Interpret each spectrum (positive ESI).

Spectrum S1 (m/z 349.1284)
strong (>30%): 349.130 [C18H21O7+ (precursor)] 331.116 [C18H19O6+ (loss of H2O)] 257.118 [C16H17O3+ (loss of C2H4O4)] 249.112 [C14H17O4+] 241.086 [C15H13O3+] 231.102 [C14H15O3+] 219.102 [C13H15O3+] 204.079 [C12H12O3+•] 187.076 [C12H11O2+] 159.081 [C11H11O+]
Annotation?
Composition C18H21O7+; not identified further. Eluted at 2.3 min.

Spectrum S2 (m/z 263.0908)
strong (>30%): 263.091 [C14H15O5+ (precursor)] 81.034 [C5H5O+]
medium (5-30%): 248.068 [C13H12O5+•] 235.097 [C13H15O4+ (loss of CO)] 233.045 [C12H9O5+ (loss of C2H6)] 220.073 [C12H12O4+•] 219.065 [C12H11O4+ (loss of C2H4O)] 204.078 [C12H12O3+•] 181.086 [C10H13O3+ (loss of C4H2O2)] 55.018 [C3H3O+]
Annotation?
Composition C14H15O5+; not identified further. Eluted at 2.2 min.

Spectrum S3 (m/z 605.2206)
strong (>30%): 605.221 [C28H38NaO13+ (precursor)]
medium (5-30%): 443.168 [C22H28NaO8+] 427.135 [C21H24NaO8+] 181.050 [C9H9O4+]
weak (<5%): 444.173 442.162 [C22H27NaO8+•] 411.143 [C21H24NaO7+] 257.078 [C13H14NaO4+] 249.113 [C14H17O4+] 185.042 [C6H10NaO5+]
Which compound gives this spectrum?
C28H38NaO13+; most likely C28H38O13 as [M+Na]+. No structure assigned. Eluted at 2.5 min.
Candidates for C28H38O13 [M+Na]+, with the chance of each: COc1cc(C2c3cc(OC)c(OC4OC(CO)C(O)C(O)C4O)c(OC)c3CC(CO)C2CO)cc(OC)c1O: 0.14; COc1cc(C2CC(CO)C(Cc3cc(OC)c(OC4OC(CO)C(O)C(O)C4O)c(OC)c3)O2)cc(OC)c1O: 0.04; Tortoside B (Manglieside E), COc1cc(C2OCC(Cc3cc(OC)c(OC4OC(CO)C(O)C(O)C4O)c(OC)c3)C2CO)cc(OC)c1O: 0.03; something else: 0.79

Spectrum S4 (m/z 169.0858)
strong (>30%): 169.086 [C9H13O3+ (precursor)] 125.060 [C7H9O2+ (loss of C2H4O)] 123.080 [C8H11O+ (loss of CH2O2)] 97.065 [C6H9O+ (loss of C3H4O2)]
medium (5-30%): 151.075 [C9H11O2+ (loss of H2O)] 143.070 [C7H11O3+ (loss of C2H2)] 141.055 [C7H9O3+ (loss of C2H4)] 113.060 [C6H9O2+ (loss of C3H4O)] 105.070 [C8H9+ (loss of CH2O2 + H2O)] 95.086 [C7H11+ (loss of C2H2O3)]
Which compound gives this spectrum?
Composition C9H13O3+; not identified further. Eluted at 2.1 min.

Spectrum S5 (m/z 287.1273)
strong (>30%): 287.125 [C17H19O4+ (precursor)] 255.102 [C16H15O3+ (loss of CH4O)] 227.107 [C15H15O2+ (loss of C2H4O2)] 223.076 [C15H11O2+ (loss of C2H8O2)] 195.081 [C14H11O+ (loss of C3H8O3)] 163.075 [C10H11O2+]
medium (5-30%): 167.086 [C13H11+] 151.075 [C9H11O2+] 149.060 [C9H9O2+] 137.060 [C8H9O2+]
What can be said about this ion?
Composition C17H19O4+; not identified further. Class: Stilbenes. Eluted at 2.8 min.

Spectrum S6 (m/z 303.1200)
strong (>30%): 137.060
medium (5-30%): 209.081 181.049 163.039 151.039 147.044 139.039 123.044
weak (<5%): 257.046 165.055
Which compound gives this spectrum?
Not annotated. Eluted at 1.9 min.

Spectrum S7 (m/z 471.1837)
strong (>30%): 471.184 [C20H32NaO11+ (precursor)]
medium (5-30%): 259.079 [C9H16NaO7+] 234.087 [C11H15NaO4+•] 185.042 [C6H10NaO5+]
weak (<5%): 441.174 [C19H30NaO10+ (loss of CH2O)] 277.105 [C13H18NaO5+] 235.092 219.063 [C10H12NaO4+] 113.021 [C3H6NaO3+] 95.010 [C3H4NaO2+]
Annotation?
C20H32NaO11+; most likely C20H32O11 as [M+Na]+. No structure assigned. Class: Benzene and substituted derivatives. Eluted at 2.5 min.
Candidates for C20H32O11 [M+Na]+, with the chance of each: COc1cc(CCCO)cc(OC)c1OC(CO)COC1OC(CO)C(O)C(O)C1O (in silico): 0.19; COc1cc(OC(CO)COC2OC(CO)C(O)C(O)C2O)c(OC)cc1CCCO: 0.13; something else: 0.68

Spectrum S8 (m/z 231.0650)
strong (>30%): 231.064 [C13H11O4+ (precursor)] 203.070 [C12H11O3+ (loss of CO)] 171.044 [C11H7O2+ (loss of C2H4O2)]
medium (5-30%): 205.082 199.039 [C12H7O3+ (loss of CH4O)] 175.076 [C11H11O2+ (loss of C2O2)] 143.049 [C10H7O+ (loss of C3H4O3)] 140.908 115.055 [C9H7+] 84.960
What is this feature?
Composition C13H11O4+; not identified further. Eluted at 2.1 min.

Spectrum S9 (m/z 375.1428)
strong (>30%): 161.060 [C10H9O2+] 149.060 [C9H9O2+] 137.060 [C8H9O2+]
medium (5-30%): 375.145 [C20H23O7+ (precursor)] 315.085 [C17H15O6+ (loss of C3H8O)] 285.112 [C17H17O4+ (loss of C3H6O3)] 273.113 [C16H17O4+] 253.086 [C16H13O3+] 167.070 [C9H11O3+] 73.029 [C3H5O2+]
What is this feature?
Composition C20H23O7+; not identified further. Eluted at 2.6 min.

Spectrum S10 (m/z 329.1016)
strong (>30%): 329.098 301.107 [C17H17O5+ (loss of CO)] 283.097 [C17H15O4+ (loss of CH2O2)] 283.063 269.081 [C16H13O4+ (loss of C2H4O2)] 265.052 225.091 [C15H13O2+] 197.096 [C14H13O+] 182.073 [C13H10O+•] 89.060 [C4H9O2+]
Annotation?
C18H17O6+; most likely C18H16O6 as [M+H]+. No structure assigned. Eluted at 2.3 min.

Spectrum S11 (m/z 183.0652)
strong (>30%): 123.044 [C7H7O2+ (loss of C2H4O2)] 95.049 [C6H7O+ (loss of C3H4O3)]
medium (5-30%): 183.066 [C9H11O4+ (precursor)] 155.070 [C8H11O3+ (loss of CO)] 140.047 [C7H8O3+•]
weak (<5%): 124.047 105.045 96.052 67.055 [C5H7+]
Identity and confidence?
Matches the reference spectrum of Syringaldehyde. Formula C9H10O4, ion [M+H]+, structure COc1cc(C=O)cc(OC)c1O. (Benzenoids > Phenols). Eluted at 2.6 min.

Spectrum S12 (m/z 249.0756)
strong (>30%): 249.075 [C13H13O5+ (precursor)] 187.075 [C12H11O2+ (loss of CH2O3)] 159.080 [C11H11O+ (loss of C2H2O4)] 139.039 [C7H7O3+] 111.044 [C6H7O2+]
medium (5-30%): 231.065 [C13H11O4+ (loss of H2O)] 217.049 [C12H9O4+ (loss of CH4O)] 203.070 [C12H11O3+ (loss of CH2O2)] 177.055 [C10H9O3+ (loss of C3H4O2)] 131.085 [C10H11+]
What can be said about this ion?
Composition C13H13O5+; not identified further. Eluted at 2.1 min.

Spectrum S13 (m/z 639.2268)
strong (>30%): 639.227 [C28H40NaO15+ (precursor)] 477.173 [C22H30NaO10+] 381.115 [C16H22NaO9+] 250.081 [C11H15NaO5+•] 205.048 [C9H10NaO4+] 189.053 [C9H10NaO3+]
medium (5-30%): 395.131 [C17H24NaO9+] 263.090 [C12H16NaO5+] 249.074 [C11H14NaO5+] 185.042 [C6H10NaO5+]
Annotation?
C28H40NaO15+; most likely C28H40O15 as [M+Na]+. No structure assigned. Class: Lignan glycosides. Eluted at 2.4 min.
Candidates for C28H40O15 [M+Na]+, with the chance of each: COc1cc(CC(O)CO)cc(OC)c1OC(CO)C(O)c1cc(OC)c(OC2OC(CO)C(O)C(O)C2O)c(OC)c1 (in silico): 0.13; something else: 0.87

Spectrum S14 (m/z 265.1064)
strong (>30%): 265.106 [C14H17O5+ (precursor)] 247.097 [C14H15O4+ (loss of H2O)] 187.076 [C12H11O2+ (loss of C2H6O3)] 159.081 [C11H11O+]
medium (5-30%): 232.074 [C13H12O4+•] 229.086 [C14H13O3+ (loss of 2 H2O)] 219.102 [C13H15O3+ (loss of CH2O2)] 215.071 [C13H11O3+ (loss of CH6O2)] 205.086 [C12H13O3+ (loss of C2H4O2)] 131.086 [C10H11+]
What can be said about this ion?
Composition C14H17O5+; not identified further. Eluted at 2.4 min.

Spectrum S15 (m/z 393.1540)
strong (>30%): 197.081 [C10H13O4+] 179.071 [C10H11O3+] 151.039 [C8H7O3+] 125.060 [C7H9O2+] 73.029 [C3H5O2+]
medium (5-30%): 393.151 [C20H25O8+ (precursor)] 192.078 181.049 [C9H9O4+] 161.060 [C10H9O2+] 149.060 [C9H9O2+]
Best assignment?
Composition C20H25O8+; not identified further. Class: Organooxygen compounds. Eluted at 2.6 min.

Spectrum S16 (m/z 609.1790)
strong (>30%): 609.180 [C26H34NaO15+ (precursor)] 267.084 [C11H16NaO6+] 205.047 [C9H10NaO4+]
medium (5-30%): 365.083 [C15H18NaO9+] 181.050 [C9H9O4+]
weak (<5%): 266.077 220.035 206.051
Which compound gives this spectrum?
C26H34NaO15+; most likely C26H34O15 as [M+Na]+. No structure assigned. Class: Tannins. Eluted at 2.5 min.
Candidates for C26H34O15 [M+Na]+, with the chance of each: COc1cc(C(=O)OCC2OC(OC(CO)C(O)c3cc(OC)c(O)c(OC)c3)C(O)C(O)C2O)cc(OC)c1O: 0.31; COc1cc(C(=O)OCC2OC(Oc3c(OC)cc(C(O)C(O)CO)cc3OC)C(O)C(O)C2O)cc(OC)c1O (in silico): 0.11; something else: 0.58

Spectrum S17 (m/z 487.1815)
strong (>30%): 209.081 [C11H13O4+] 181.086 [C10H13O3+] 127.039 [C6H7O3+]
medium (5-30%): 289.107 [C16H17O5+] 247.097 [C14H15O4+] 193.086 [C11H13O3+] 145.050 [C6H9O4+] 103.039 [C4H7O3+] 85.029 [C4H5O2+] 81.034 [C5H5O+]
Annotation?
Composition C22H31O12+; not identified further. Eluted at 2.4 min.

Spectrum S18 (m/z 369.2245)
strong (>30%): 369.226 [C18H34NaO6+ (precursor)]
medium (5-30%): 351.215 [C18H32NaO5+ (loss of H2O)]
weak (<5%): 352.220 352.178 351.178 167.069 [C7H12NaO3+] 147.044 [C9H7O2+]
Annotation?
C18H34NaO6+; most likely C18H34O6 as [M+Na]+. No structure assigned. Eluted at 2.6 min.
Candidates for C18H34O6 [M+Na]+, with the chance of each: Phloionic acid, O=C(O)CCCCCCCC(O)C(O)CCCCCCCC(=O)O: 0.14; 13-(2,3-dihydroxycyclopentyl)-6,7-dihydroxytridecanoic acid, O=C(O)CCCCC(O)C(O)CCCCCCC1CCC(O)C1O: 0.03; something else: 0.83

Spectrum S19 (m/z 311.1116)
strong (>30%): 221.081 [C12H13O4+ (loss of C3H6O3)] 206.057 [C11H10O4+•] 197.081 [C10H13O4+]
medium (5-30%): 275.091 [C15H15O5+ (loss of 2 H2O)] 251.091 [C13H15O5+ (loss of C2H4O2)] 247.097 [C14H15O4+ (loss of CH2O2 + H2O)] 236.068 [C12H12O5+•] 223.096 [C12H15O4+ (loss of C3H4O3)] 192.078 [C11H12O3+•] 182.057 [C9H10O4+•]
What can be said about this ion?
Composition C15H19O7+; not identified further. Eluted at 2.2 min.

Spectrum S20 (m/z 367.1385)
strong (>30%): 367.135 [C18H23O8+ (precursor)] 331.119 [C18H19O6+ (loss of 2 H2O)] 249.112 [C14H17O4+] 241.086 [C15H13O3+] 231.102 [C14H15O3+] 219.102 [C13H15O3+] 187.076 [C12H11O2+]
medium (5-30%): 349.129 [C18H21O7+ (loss of H2O)] 285.113 [C17H17O4+ (loss of CH6O4)] 193.086 [C11H13O3+]
What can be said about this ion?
C18H23O8+; most likely C18H22O8 as [M+H]+. No structure assigned. Eluted at 2.3 min.

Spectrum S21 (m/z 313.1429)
strong (>30%): 189.091 [C12H13O2+] 151.075 [C9H11O2+] 137.060 [C8H9O2+]
medium (5-30%): 313.140 [C19H21O4+ (precursor)] 253.122 249.091 157.065 [C11H9O+] 151.039 129.070 [C10H9+] 119.049 [C8H7O+]
What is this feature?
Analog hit: 1-(4-hydroxy-3-methoxyphenyl)-6-methoxy-2,3-dimethyl-3,4-dihydro-1H-naphthalene-2,7-diol | COc1cc(C2c3cc(O)c(OC)cc3CC(C)C2(C)O)ccc1O | [M+H-H2O]+ | delta -14.0157 | -CH2. Ion formula C19H21O4+. The scaffold is a hypothesis. Eluted at 2.8 min.

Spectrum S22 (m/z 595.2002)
strong (>30%): 595.201 [C26H36NaO14+ (precursor)] 433.148 [C20H26NaO9+] 381.116 [C16H22NaO9+] 206.055 [C9H11NaO4+•] 205.047 [C9H10NaO4+]
medium (5-30%): 395.135 [C19H23O9+] 249.073 [C11H14NaO5+] 219.063 [C10H12NaO4+] 185.042 [C6H10NaO5+] 181.049 [C9H9O4+]
Which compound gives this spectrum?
C26H36NaO14+; most likely C26H36O14 as [M+Na]+. No structure assigned. Class: Lignan glycosides. Eluted at 2.4 min.
Candidates for C26H36O14 [M+Na]+, with the chance of each: COc1cc(CO)cc(OC)c1OC(CO)C(O)c1cc(OC)c(OC2OC(CO)C(O)C(O)C2O)c(OC)c1 (in silico): 0.20; something else: 0.80

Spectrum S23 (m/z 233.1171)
strong (>30%): 233.117 [C14H17O3+ (precursor)] 201.091 [C13H13O2+ (loss of CH4O)] 173.096 [C12H13O+ (loss of C2H4O2)] 145.065 [C10H9O+ (loss of C4H8O2)]
medium (5-30%): 169.065 [C12H9O+ (loss of C2H8O2)] 158.073 [C11H10O+•] 145.101 [C11H13+ (loss of C3H4O3)] 143.086 [C11H11+ (loss of C3H6O3)] 141.070 [C11H9+ (loss of C3H8O3)] 117.070 [C9H9+]
Best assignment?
Composition C14H17O3+; not identified further. Eluted at 2.5 min.

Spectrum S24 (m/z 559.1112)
strong (>30%): 313.037 [C13H13O7S+] 271.026 [C11H11O6S+] 181.086 [C10H13O3+]
medium (5-30%): 355.048 [C15H15O8S+] 337.038 [C15H13O7S+] 295.026 [C13H11O6S+] 277.000 [C9H9O8S+] 216.979 [C7H5O6S+] 200.985 [C7H5O5S+] 198.969
What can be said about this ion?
Level 4: C23H27O14S+. Eluted at 2.4 min.

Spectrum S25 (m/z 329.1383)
strong (>30%): 181.086 [C10H13O3+] 175.075 [C11H11O2+] 167.071 [C9H11O3+] 162.068 [C10H10O2+•] 161.060 [C10H9O2+] 116.107
medium (5-30%): 329.139 [C19H21O5+ (precursor)] 297.075 283.120 149.060 [C9H9O2+]
Which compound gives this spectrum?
Composition C19H21O5+; not identified further. Eluted at 2.5 min.

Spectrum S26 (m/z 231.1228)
strong (>30%): 231.123 [C11H19O5+ (precursor)] 175.097 [C8H15O4+ (loss of C3H4O)] 111.081 [C7H11O+] 83.086 [C6H11+]
medium (5-30%): 157.086 [C8H13O3+ (loss of C3H6O2)] 139.075 [C8H11O2+ (loss of C3H8O3)] 129.091 [C7H13O2+] 69.070 [C5H9+] 57.034 [C3H5O+] 55.055 [C4H7+]
What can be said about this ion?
Composition C11H19O5+; not identified further. Eluted at 2.7 min.
Candidates for C11H18O5 [M+H]+, with the chance of each: 8-(oxiran-2-ylmethoxy)-8-oxooctanoic acid, O=C(O)CCCCCCC(=O)OCC1CO1: 0.24; O=C1CCCCCCC(=O)OC(CO)CO1 (in silico): 0.03; something else: 0.73

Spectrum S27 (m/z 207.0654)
strong (>30%): 207.065 [C11H11O4+ (precursor)] 189.055 [C11H9O3+ (loss of H2O)] 175.039 [C10H7O3+ (loss of CH4O)] 161.060 [C10H9O2+ (loss of CH2O2)] 147.044 [C9H7O2+ (loss of C2H4O2)]
medium (5-30%): 179.070 [C10H11O3+ (loss of CO)] 161.096 149.096 133.065 [C9H9O+ (loss of C2H2O3)] 119.049 [C8H7O+ (loss of C3H4O3)]
What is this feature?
Composition C11H11O4+; not identified further. Eluted at 2.1 min.

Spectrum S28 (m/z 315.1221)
strong (>30%): 315.122 [C18H19O5+ (precursor)] 283.097 [C17H15O4+ (loss of CH4O)] 255.102 [C16H15O3+ (loss of C2H4O2)] 239.107 [C16H15O2+ (loss of C2H4O3)] 209.096 [C15H13O+]
medium (5-30%): 237.091 [C16H13O2+ (loss of C2H6O3)] 227.107 [C15H15O2+ (loss of C3H4O3)] 224.084 [C15H12O2+•] 211.112 [C15H15O+] 196.089 [C14H12O+•]
Which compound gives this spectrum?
C18H19O5+; most likely C18H18O5 as [M+H]+. No structure assigned. Eluted at 2.5 min.

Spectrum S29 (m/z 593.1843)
strong (>30%): 593.185 [C26H34NaO14+ (precursor)]
medium (5-30%): 431.131 [C20H24NaO9+] 365.085 [C15H18NaO9+] 251.089 [C11H16NaO5+] 250.082 [C11H15NaO5+•] 206.055 [C9H11NaO4+•] 205.047 [C9H10NaO4+]
weak (<5%): 235.057 [C10H12NaO5+] 233.043 [C10H10NaO5+] 219.063 [C10H12NaO4+]
Identity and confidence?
C26H34NaO14+; most likely C26H34O14 as [M+Na]+. No structure assigned. Eluted at 2.7 min.
Candidates for C26H34O14 [M+Na]+, with the chance of each: COc1cc(C(=O)OCC2OC(Oc3c(OC)cc(CC(O)CO)cc3OC)C(O)C(O)C2O)cc(OC)c1O (in silico): 0.11; something else: 0.89

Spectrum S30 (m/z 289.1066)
strong (>30%): 289.107 [C16H17O5+ (precursor)] 261.112 [C15H17O4+ (loss of CO)]
medium (5-30%): 246.089 [C14H14O4+•] 229.087 [C14H13O3+ (loss of C2H4O2)] 219.102 [C13H15O3+ (loss of C3H2O2)] 211.076 [C14H11O2+ (loss of C2H6O3)] 201.091 [C13H13O2+ (loss of C3H4O3)] 183.081 [C13H11O+] 180.078 [C10H12O3+•] 127.039 [C6H7O3+]
What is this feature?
Ion formula probably C16H17O5+. Eluted at 2.4 min.

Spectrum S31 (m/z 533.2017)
strong (>30%): 217.086 [C13H13O3+] 167.071 [C9H11O3+]
medium (5-30%): 385.165 [C22H25O6+] 383.149 [C22H23O6+] 231.102 [C14H15O3+] 215.071 [C13H11O3+] 199.076 [C13H11O2+] 181.086 [C10H13O3+] 107.049 [C7H7O+] 73.029 [C3H5O2+]
Best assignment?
Composition C27H33O11+; not identified further. Eluted at 2.4 min.

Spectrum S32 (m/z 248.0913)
strong (>30%): 248.092 [C13H14NO4+ (precursor)]
medium (5-30%): 233.068 [C12H11NO4+•] 232.061 [C12H10NO4+ (loss of CH4)] 177.055 [C10H9O3+ (loss of C3H5NO)] 139.039 [C7H7O3+] 111.044 [C6H7O2+]
weak (<5%): 231.065 [C13H11O4+ (loss of NH3)] 217.050 [C12H9O4+ (loss of CH5N)] 203.070 [C12H11O3+ (loss of CH3NO)] 189.054 [C11H9O3+ (loss of C2H5NO)]
Identity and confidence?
Composition C13H14NO4+; not identified further. Eluted at 2.1 min.

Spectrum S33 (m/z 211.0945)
strong (>30%): 211.095 [C9H16NaO4+ (precursor)] 193.084 [C9H14NaO3+ (loss of H2O)]
medium (5-30%): 167.070 165.091 151.076 [C9H11O2+ (loss of H5NaO2)] 133.065 [C9H9O+ (loss of H7NaO3)] 119.049 [C8H7O+ (loss of CH9NaO3)] 105.070 [C8H9+] 99.044 [C5H7O2+] 91.054 [C7H7+]
Annotation?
Composition C9H16NaO4+; not identified further. Possibly formed in the source. Eluted at 2.5 min.

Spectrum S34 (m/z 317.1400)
strong (>30%): 271.096 [C16H15O4+ (loss of C2H6O)] 175.076 [C11H11O2+] 151.076 [C9H11O2+] 149.060 [C9H9O2+] 137.060 [C8H9O2+]
medium (5-30%): 273.112 [C16H17O4+ (loss of C2H4O)] 253.086 [C16H13O3+ (loss of C2H8O2)] 157.065 [C11H9O+] 123.044 [C7H7O2+] 121.065 [C8H9O+]
Identity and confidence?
C18H21O5+; most likely C18H20O5 as [M+H]+. No structure assigned. Eluted at 2.5 min.

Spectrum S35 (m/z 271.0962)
strong (>30%): 271.096 [C16H15O4+ (precursor)] 211.076 [C14H11O2+ (loss of C2H4O2)] 183.081 [C13H11O+ (loss of C3H4O3)] 165.070 [C13H9+]
medium (5-30%): 221.060 [C15H9O2+ (loss of CH6O2)] 193.064 [C14H9O+ (loss of C2H6O3)] 155.086 [C12H11+] 153.070 [C12H9+] 119.049 [C8H7O+] 91.054 [C7H7+]
Annotation?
Composition C16H15O4+; not identified further. Class: Stilbenes. Eluted at 2.6 min.

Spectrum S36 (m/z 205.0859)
strong (>30%): 205.086 [C12H13O3+ (precursor)] 173.060 [C11H9O2+ (loss of CH4O)] 145.065 [C10H9O+ (loss of C2H4O2)] 117.070 [C9H9+ (loss of C3H4O3)]
medium (5-30%): 190.062 [C11H10O3+•] 187.076 161.060 [C10H9O2+ (loss of C2H4O)] 155.061 145.101 115.054 [C9H7+ (loss of C3H6O3)]
Identity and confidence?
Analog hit: Sinapyl alcohol | COc1cc(C=CCO)cc(OC)c1O | [M+H-H2O]+ | delta +12.0000 | +C. Ion formula C12H13O3+. The formula is firmer than the structure. Eluted at 2.8 min.

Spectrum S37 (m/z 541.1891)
strong (>30%): 541.189 [C23H34NaO13+ (precursor)]
medium (5-30%): 479.189 [C22H32NaO10+ (loss of CH2O3)] 397.147 [C17H26NaO9+] 329.085 235.094 [C11H16NaO4+] 234.086 [C11H15NaO4+•] 185.042 [C6H10NaO5+]
weak (<5%): 481.169 [C21H30NaO11+ (loss of C2H4O2)] 267.084 [C11H16NaO6+] 169.047 [C6H10NaO4+]
Best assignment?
C23H34NaO13+; most likely C23H34O13 as [M+Na]+. No structure assigned. Class: Saccharolipids. Eluted at 2.6 min.
Candidates for C23H34O13 [M+Na]+, with the chance of each: COc1cc(CCCO)cc(OC)c1OC1OC(COC(=O)CC(C)(O)CC(=O)O)C(O)C(O)C1O (in silico): 0.21; something else: 0.79

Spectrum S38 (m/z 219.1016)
strong (>30%): 219.102 [C13H15O3+ (precursor)] 201.091 [C13H13O2+ (loss of H2O)] 189.091 [C12H13O2+ (loss of CH2O)] 187.075 [C12H11O2+ (loss of CH4O)] 174.068 [C11H10O2+•] 159.081 [C11H11O+ (loss of C2H4O2)] 131.086 [C10H11+ (loss of C3H4O3)]
medium (5-30%): 175.075 [C11H11O2+ (loss of C2H4O)] 141.070 [C11H9+ (loss of C2H6O3)] 129.070 [C10H9+ (loss of C3H6O3)]
What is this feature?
Composition C13H15O3+; not identified further. Eluted at 2.8 min.

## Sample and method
Instrument: Q Exactive
This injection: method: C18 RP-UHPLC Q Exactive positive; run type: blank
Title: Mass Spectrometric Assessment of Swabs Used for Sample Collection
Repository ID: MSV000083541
